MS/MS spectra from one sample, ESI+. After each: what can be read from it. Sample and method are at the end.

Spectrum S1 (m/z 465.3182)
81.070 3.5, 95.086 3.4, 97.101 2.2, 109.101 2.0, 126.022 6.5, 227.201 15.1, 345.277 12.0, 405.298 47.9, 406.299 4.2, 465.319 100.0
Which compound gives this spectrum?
Ion C25H46NaO6+, likely [M+Na]+ of C25H46O6; structure open. Estimated probability 0.97. Elutes at 488 s.
Fragment ions: 465.319: precursor; 405.298: C23H42NaO4+ (C2H4O2 lost); 227.201: C14H27O2+; 109.101: C8H13+; 97.101: C7H13+; 95.086: C7H11+; 81.070: C6H9+

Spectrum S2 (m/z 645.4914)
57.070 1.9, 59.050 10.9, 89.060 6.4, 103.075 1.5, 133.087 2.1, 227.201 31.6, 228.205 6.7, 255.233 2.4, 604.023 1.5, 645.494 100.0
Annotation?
Ion C34H70NaO9+, likely [M+Na]+ of C34H70O9; structure open. Likely class: Organooxygen compounds. This ion alone may not settle the call. Estimated probability 0.92. Elutes at 533 s.
Fragment ions: 645.494: precursor; 255.233: C16H31O2+; 227.201: C14H27O2+; 103.075: C5H11O2+; 59.050: C3H7O+; 57.070: C4H9+

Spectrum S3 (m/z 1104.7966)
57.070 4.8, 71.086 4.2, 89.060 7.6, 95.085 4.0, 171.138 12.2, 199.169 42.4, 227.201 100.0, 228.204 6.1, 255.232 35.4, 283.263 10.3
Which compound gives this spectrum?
No annotation. Elutes at 542 s.

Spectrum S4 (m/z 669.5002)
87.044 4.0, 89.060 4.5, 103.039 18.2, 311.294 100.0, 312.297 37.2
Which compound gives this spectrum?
Unknown. Elutes at 506 s.

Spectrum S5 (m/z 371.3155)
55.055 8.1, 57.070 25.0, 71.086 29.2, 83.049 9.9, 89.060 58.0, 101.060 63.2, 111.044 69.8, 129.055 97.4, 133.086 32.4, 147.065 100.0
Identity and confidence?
Tentative: Di(2-ethylhexyl) adipate (C22H42O4, [M+H]+), CCCCC(CC)COC(=O)CCCCC(=O)OCC(CC)CCCC, or a close isomer. Elutes at 528 s.
Fragment ions: 147.065: C6H11O4+; 129.055: C6H9O3+; 111.044: C6H7O2+; 101.060: C5H9O2+; 83.049: C5H7O+; 71.086: C5H11+; 57.070: C4H9+; 55.055: C4H7+

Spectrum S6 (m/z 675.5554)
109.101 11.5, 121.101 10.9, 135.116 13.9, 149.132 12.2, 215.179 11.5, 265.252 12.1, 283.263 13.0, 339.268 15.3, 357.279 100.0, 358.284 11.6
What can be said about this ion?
Composition C42H75O6+; not identified further. Likely class: Steroids and steroid derivatives. Estimated probability 0.90. Elutes at 559 s.
Fragment ions: 357.279: C24H37O2+; 339.268: C24H35O+; 283.263: C18H35O2+; 265.252: C18H33O+; 215.179: C16H23+; 149.132: C11H17+; 135.116: C10H15+; 121.101: C9H13+; 109.101: C8H13+

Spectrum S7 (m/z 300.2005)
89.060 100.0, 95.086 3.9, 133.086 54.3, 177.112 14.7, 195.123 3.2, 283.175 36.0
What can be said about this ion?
[M+NH4]+ of C12H26O7: Hexaethylene glycol, OCCOCCOCCOCCOCCOCCO. Estimated probability 0.93. Elutes at 551 s.
Candidates for C12H26O7 [M+NH4]+, with the chance of each: Hexaethylene glycol, OCCOCCOCCOCCOCCOCCO (93%); something else (7%)
Fragment ions: 283.175: C12H27O7+ (NH3 lost); 89.060: C4H9O2+ (*CCOCCO)

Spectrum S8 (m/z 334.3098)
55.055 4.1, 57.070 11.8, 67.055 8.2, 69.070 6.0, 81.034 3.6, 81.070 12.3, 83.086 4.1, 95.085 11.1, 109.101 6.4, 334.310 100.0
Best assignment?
Composition C22H40NO+; not identified further. Estimated probability 1.00. Elutes at 493 s.
Fragment ions: 334.310: precursor; 109.101: C8H13+; 95.085: C7H11+; 83.086: C6H11+; 81.070: C6H9+; 81.034: C5H5O+; 69.070: C5H9+; 67.055: C5H7+; 57.070: C4H9+; 55.055: C4H7+

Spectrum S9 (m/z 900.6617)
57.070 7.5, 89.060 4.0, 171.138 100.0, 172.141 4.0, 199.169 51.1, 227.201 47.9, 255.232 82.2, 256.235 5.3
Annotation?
Ion C46H94NO15+, likely [M+NH4]+ of C46H90O15; structure open. Likely class: Glycerolipids. Estimated probability 0.95. Elutes at 527 s.
Candidates for C46H90O15 [M+NH4]+, with the chance of each: CCCCCCCCCCCC(=O)OCCOCCOCCOCCOCCOCCOCCOCCOCCOCCOCCOCCOC(=O)CCCCCCCCC (48%); CCCCCCCCCCCCCC(=O)OCCOCCOCCOCCOCCOCCOCCOCCOCCOCCOCCOCCOC(=O)CCCCCCC (in silico) (8%); something else (44%)
Fragment ions: 255.232: C16H31O2+; 227.201: C14H27O2+; 199.169: C12H23O2+; 171.138: C10H19O2+; 57.070: C4H9+

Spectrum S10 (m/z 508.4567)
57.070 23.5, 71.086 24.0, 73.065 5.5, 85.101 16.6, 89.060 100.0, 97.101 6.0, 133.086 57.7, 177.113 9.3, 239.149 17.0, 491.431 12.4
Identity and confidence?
Ion C28H62NO6+, likely [M+NH4]+ of C28H58O6; structure open. Estimated probability 0.92. Elutes at 537 s.
Candidates for C28H58O6 [M+NH4]+, with the chance of each: 2-[2-[2-[2-(2-octadecoxyethoxy)ethoxy]ethoxy]ethoxy]ethanol, CCCCCCCCCCCCCCCCCCOCCOCCOCCOCCOCCO (49%); something else (51%)
Fragment ions: 491.431: C28H59O6+ (NH3 lost); 239.149: C10H23O6+; 97.101: C7H13+; 85.101: C6H13+; 73.065: C4H9O+; 71.086: C5H11+; 57.070: C4H9+

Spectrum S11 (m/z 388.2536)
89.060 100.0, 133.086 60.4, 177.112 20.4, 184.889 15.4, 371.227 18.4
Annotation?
[M+NH4]+ of C16H34O9: Octaethylene glycol, OCCOCCOCCOCCOCCOCCOCCOCCO. Likely class: Organooxygen compounds. Estimated probability 0.91. Elutes at 543 s.
Candidates for C16H34O9 [M+NH4]+, with the chance of each: Octaethylene glycol, OCCOCCOCCOCCOCCOCCOCCOCCO (91%); something else (9%)
Fragment ions: 371.227: C16H35O9+ (NH3 lost); 177.112: C8H17O4+ (*CCOCCOCCOCCO); 89.060: C4H9O2+ (*CCOCCO)

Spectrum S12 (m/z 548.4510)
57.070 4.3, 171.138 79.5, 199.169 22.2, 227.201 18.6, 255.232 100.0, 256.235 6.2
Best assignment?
Composition C30H62NO7+; not identified further. Estimated probability 0.96. Elutes at 550 s.
Fragment ions: 255.232: C16H31O2+; 227.201: C14H27O2+; 199.169: C12H23O2+; 171.138: C10H19O2+; 57.070: C4H9+

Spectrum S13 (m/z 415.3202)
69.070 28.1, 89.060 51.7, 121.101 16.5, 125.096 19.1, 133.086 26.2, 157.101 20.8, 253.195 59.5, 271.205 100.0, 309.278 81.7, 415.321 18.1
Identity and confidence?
Ion C27H43O3+, likely [M+H]+ of C27H42O3; structure open. Estimated probability 0.98. Elutes at 487 s.
Candidates for C27H42O3 [M+H]+, with the chance of each: diosgenin, CC1CCC2(OC1)OC1CC3C4CC=C5CC(O)CCC5(C)C4CCC3(C)C1C2C (18%); CC1CCC2(OC1)OC1CC3C4CC(O)C5CC=CCC5(C)C4CCC3(C)C1C2C (5%); something else (77%)
Fragment ions: 415.321: precursor; 309.278: C20H37O2+; 271.205: C19H27O+; 253.195: C19H25+; 157.101: C12H13+; 125.096: C8H13O+; 121.101: C9H13+; 69.070: C5H9+

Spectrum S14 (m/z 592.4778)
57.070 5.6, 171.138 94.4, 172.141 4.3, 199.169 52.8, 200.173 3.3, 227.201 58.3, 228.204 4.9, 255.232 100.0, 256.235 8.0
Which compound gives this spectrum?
Ion C32H66NO8+, likely [M+NH4]+ of C32H62O8; structure open. Estimated probability 0.95. Elutes at 546 s.
Candidates for C32H62O8 [M+NH4]+, with the chance of each: CCCCCCCCCCCCCC(=O)OCCOCCOCCOCCOCCOC(=O)CCCCCCC (in silico) (20%); CCCCCCCCCCCC(=O)OCCOCCOCCOCCOCCOC(=O)CCCCCCCCC (4%); something else (76%)
Fragment ions: 255.232: C16H31O2+; 227.201: C14H27O2+; 199.169: C12H23O2+; 171.138: C10H19O2+; 57.070: C4H9+

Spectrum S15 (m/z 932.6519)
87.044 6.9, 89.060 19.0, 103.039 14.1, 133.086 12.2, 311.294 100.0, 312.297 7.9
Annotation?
Ion C46H94NO17+, likely [M+NH4]+ of C46H90O17; structure open. Likely class: Carboxylic acids and derivatives. Estimated probability 0.97. Elutes at 501 s.
Candidates for C46H90O17 [M+NH4]+, with the chance of each: CCCCCCCCCCCCCCCCCC(=O)OCCOCCOCCOCCOCCOCCOCCOCCOCCOCCOCCOCCOCCOCC(=O)O (in silico) (19%); something else (81%)
Fragment ions: 311.294: C20H39O2+; 103.039: C4H7O3+; 89.060: C4H9O2+; 87.044: C4H7O2+

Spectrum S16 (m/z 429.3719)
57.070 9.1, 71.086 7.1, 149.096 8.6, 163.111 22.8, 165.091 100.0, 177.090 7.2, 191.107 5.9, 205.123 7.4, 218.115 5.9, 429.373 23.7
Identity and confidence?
Composition C29H49O2+; not identified further. Estimated probability 0.98. Elutes at 567 s.
Fragment ions: 429.373: precursor; 205.123: C13H17O2+; 191.107: C12H15O2+; 177.090: C11H13O2+; 165.091: C10H13O2+; 163.111: C11H15O+; 149.096: C10H13O+; 71.086: C5H11+; 57.070: C4H9+

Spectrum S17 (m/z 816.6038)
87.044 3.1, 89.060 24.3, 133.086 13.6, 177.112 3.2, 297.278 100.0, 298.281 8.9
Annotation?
Ion C41H86NO14+, likely [M+NH4]+ of C41H82O14; structure open. Estimated probability 0.91. Elutes at 487 s.
Candidates for C41H82O14 [M+NH4]+, with the chance of each: CCCCCCCCCCCCCCCCC(=O)OCCOCCOCCOCCOCCOCCOCCOCCOCCOCCOCCOCCO (in silico) (19%); something else (81%)
Fragment ions: 297.278: C19H37O2+; 89.060: C4H9O2+

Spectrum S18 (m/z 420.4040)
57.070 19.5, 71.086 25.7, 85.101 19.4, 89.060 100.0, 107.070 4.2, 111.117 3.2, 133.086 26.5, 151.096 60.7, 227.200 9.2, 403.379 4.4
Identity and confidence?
Ion C24H54NO4+, likely [M+NH4]+ of C24H50O4; structure open. Estimated probability 0.98. Elutes at 541 s.
Candidates for C24H50O4 [M+NH4]+, with the chance of each: 2-[2-(2-octadecoxyethoxy)ethoxy]ethanol, CCCCCCCCCCCCCCCCCCOCCOCCOCCO (46%); CC(C)CCCCCCCCCCCCCCCOCCOCCOCCO (in silico) (6%); something else (48%)
Fragment ions: 403.379: C24H51O4+ (NH3 lost); 227.200: C14H27O2+; 151.096: C6H15O4+; 107.070: C4H11O3+; 85.101: C6H13+; 71.086: C5H11+; 57.070: C4H9+

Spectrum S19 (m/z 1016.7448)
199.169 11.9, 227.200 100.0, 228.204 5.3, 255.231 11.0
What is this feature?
Not annotated. Elutes at 545 s.

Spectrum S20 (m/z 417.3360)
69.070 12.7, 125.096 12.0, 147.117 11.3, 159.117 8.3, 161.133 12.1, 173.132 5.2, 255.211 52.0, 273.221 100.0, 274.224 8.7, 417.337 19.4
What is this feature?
Neutral formula C27H44O3 ([M+H]+); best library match Tigogenin, SMILES CC1CCC2(OC1)OC1CC3C4CCC5CC(O)CCC5(C)C4CCC3(C)C1C2C. Elutes at 502 s.
Fragment ions: 417.337: precursor; 273.221: C19H29O+; 255.211: C19H27+; 173.132: C13H17+; 161.133: C12H17+; 159.117: C12H15+; 147.117: C11H15+; 125.096: C8H13O+; 69.070: C5H9+

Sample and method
Species: Homo sapiens
Mass spectrometer: Q Exactive
Study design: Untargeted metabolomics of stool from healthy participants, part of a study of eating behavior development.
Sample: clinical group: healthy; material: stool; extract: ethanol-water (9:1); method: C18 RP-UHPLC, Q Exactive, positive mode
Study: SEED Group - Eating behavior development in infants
Tags: Metabolomics
